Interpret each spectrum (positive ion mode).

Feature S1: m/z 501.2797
95.0541,5.1
137.0340,18.2 C6H5N2O2+
140.0430,20.0 C8H6F2+•
145.0769,7.2
147.0921,9.2
149.1095,6.8
150.0716,5.9
159.0929,11.7 C7H12FN2O+
163.0189,5.3 C9H4FO2+
181.9769,5.1
185.1080,7.6
187.0551,7.1
191.0559,6.7 C8H7N4O2+
199.1319,7.0
253.0915,5.2 C13H13F2NO2+•
321.1693,8.6
383.2185,11.6
384.2093,6.5 C22H27FN3O2+
385.1950,7.5 C20H23F2N6+
419.1685,5.1
499.2558,10.0
501.2803,100.0 C26H35F2N6O2+ precursor
-> Formula C26H34F2N6O2 ([M+H]+), rings plus double bonds: 12. No structure assigned. Eluted at 3.5 min.

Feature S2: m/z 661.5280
137.0347,8.4 C6H5N2O2+
147.9892,18.3
236.2222,6.4
264.2550,80.2
265.2553,17.3
280.2501,27.2
502.4953,97.2
503.4967,39.9
504.5026,9.1
515.4984,6.8
518.4880,6.6
519.4951,6.0
520.5072,100.0 C34H66NO2+
521.5090,42.6
522.5136,8.1
534.5034,6.2
538.5169,15.0
540.4722,22.8
558.4828,24.6
559.4901,7.0
600.4801,7.0
659.4863,14.7
-> [M+H]+ of PE-Cer 34:1;O2, C36H73N2O6P. (p = 0.96). Eluted at 9.5 min.

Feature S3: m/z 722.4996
81.0344,4.3 C5H5O+
85.0688,13.6
97.0700,4.1
127.1195,3.5
135.0914,5.9
147.0921,4.9
175.1297,4.0
184.0523,100.0
185.0528,11.0
298.1885,11.5
361.2645,7.8
381.1947,3.2
467.2661,4.1
537.4849,71.2
538.4879,26.0
539.4999,5.2
563.5276,4.0
585.5278,11.0
719.4831,10.8
719.5784,4.8
720.4963,9.4
722.5042,6.4 C37H73NO10P+ precursor
-> Lipid: PS 31:0 (C37H72NO10P, [M+H]+). Eluted at 8.6 min.

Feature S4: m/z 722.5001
97.0707,5.5
99.0875,4.8
113.1038,5.8
127.1229,5.0
155.1582,6.0
184.0528,88.8
185.0551,11.3
298.1892,5.4
361.2620,9.6
425.3017,4.8 C21H46O6P+
467.2754,5.8 C22H44O8P+
537.4857,100.0
538.4890,41.5
539.4976,10.9
562.5197,8.0 C36H68NO3+
563.5149,5.9
606.5092,6.5
719.4851,21.9
719.5737,4.7
720.4902,17.8
720.5994,6.8
722.4925,6.8
-> Fragments are those of a phosphatidylserine. Mass fits PS 31:0, C37H72NO10P, as [M+H]+. Eluted at 8.6 min.

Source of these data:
Organism or sample type: Lobophytum sp.
Mass spectrometer: maXis
This injection: material: soft coral extract
Data set: Soft Coral Lobophytum in Sabang Island 2020
